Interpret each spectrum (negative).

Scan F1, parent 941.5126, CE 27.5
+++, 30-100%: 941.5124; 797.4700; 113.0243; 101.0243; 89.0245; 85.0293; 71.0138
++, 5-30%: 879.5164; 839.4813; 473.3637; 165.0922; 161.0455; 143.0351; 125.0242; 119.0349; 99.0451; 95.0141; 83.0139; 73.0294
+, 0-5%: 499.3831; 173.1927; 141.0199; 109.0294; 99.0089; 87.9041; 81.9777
C48H77O18-; most likely C48H78O18 as [M-H]-. No structure assigned.
Peak assignments: 71.0138 C3H3O2-; 73.0294 C3H5O2-; 83.0139 C4H3O2-; 85.0293 C4H5O2-; 89.0245 C3H5O3-; 95.0141 C5H3O2-; 99.0089 C4H3O3-; 99.0451 C5H7O2-; 101.0243 C4H5O3-; 109.0294 C6H5O2-; 113.0243 C5H5O3-; 119.0349 C4H7O4-; 125.0242 C6H5O3-; 141.0199 C6H5O4-; 143.0351 C6H7O4-; 161.0455 C6H9O5-; 165.0922 C10H13O2-; 473.3637 C30H49O4-; 797.4700 C42H69O14- loss of C6H8O4; 839.4813 C44H71O15- loss of C4H6O3; 941.5124 precursor

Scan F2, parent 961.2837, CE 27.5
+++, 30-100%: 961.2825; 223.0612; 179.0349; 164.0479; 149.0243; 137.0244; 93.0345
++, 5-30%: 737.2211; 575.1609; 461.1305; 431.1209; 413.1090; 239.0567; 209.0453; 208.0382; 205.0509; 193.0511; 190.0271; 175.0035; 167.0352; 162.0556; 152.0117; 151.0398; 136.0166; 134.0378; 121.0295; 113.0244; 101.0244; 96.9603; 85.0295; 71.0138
C41H53O26-; most likely C41H54O26 as [M-H]-. No structure assigned.
Peak assignments: 71.0138 C3H3O2-; 85.0295 C4H5O2-; 93.0345 C6H5O-; 101.0244 C4H5O3-; 113.0244 C5H5O3-; 121.0295 C7H5O2-; 134.0378 C8H6O2-•; 136.0166 C7H4O3-•; 137.0244 C7H5O3-; 149.0243 C8H5O3-; 151.0398 C8H7O3-; 164.0479 C9H8O3-•; 167.0352 C8H7O4-; 179.0349 C9H7O4-; 190.0271 C10H6O4-•; 193.0511 C10H9O4-; 205.0509 C11H9O4-; 208.0382 C10H8O5-•; 209.0453 C10H9O5-; 223.0612 C11H11O5-; 239.0567 C11H11O6-; 413.1090 C18H21O11-; 461.1305 C19H25O13-; 575.1609 C24H31O16-; 961.2825 precursor

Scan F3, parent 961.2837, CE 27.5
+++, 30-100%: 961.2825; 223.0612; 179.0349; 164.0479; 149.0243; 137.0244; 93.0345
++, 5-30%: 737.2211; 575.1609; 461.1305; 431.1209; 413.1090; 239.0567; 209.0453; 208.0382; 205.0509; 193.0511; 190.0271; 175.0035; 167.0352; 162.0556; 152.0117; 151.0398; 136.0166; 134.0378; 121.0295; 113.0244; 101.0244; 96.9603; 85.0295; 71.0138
C41H53O26-; most likely C41H54O26 as [M-H]-. No structure assigned.
Peak assignments: 71.0138 C3H3O2-; 85.0295 C4H5O2-; 93.0345 C6H5O-; 101.0244 C4H5O3-; 113.0244 C5H5O3-; 121.0295 C7H5O2-; 134.0378 C8H6O2-•; 136.0166 C7H4O3-•; 137.0244 C7H5O3-; 149.0243 C8H5O3-; 151.0398 C8H7O3-; 164.0479 C9H8O3-•; 167.0352 C8H7O4-; 179.0349 C9H7O4-; 190.0271 C10H6O4-•; 193.0511 C10H9O4-; 205.0509 C11H9O4-; 208.0382 C10H8O5-•; 209.0453 C10H9O5-; 223.0612 C11H11O5-; 239.0567 C11H11O6-; 413.1090 C18H21O11-; 461.1305 C19H25O13-; 575.1609 C24H31O16-; 961.2825 precursor

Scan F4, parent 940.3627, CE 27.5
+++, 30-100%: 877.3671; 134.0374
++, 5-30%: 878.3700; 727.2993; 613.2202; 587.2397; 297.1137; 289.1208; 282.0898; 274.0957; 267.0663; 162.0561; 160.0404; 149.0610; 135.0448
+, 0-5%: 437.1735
Unknown.

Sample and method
Organism listed for the study: Zea mays
Mass spectrometer: Q Exactive
Study: Reference metabolome of Zea mays, several tissues, redundant spectra removed
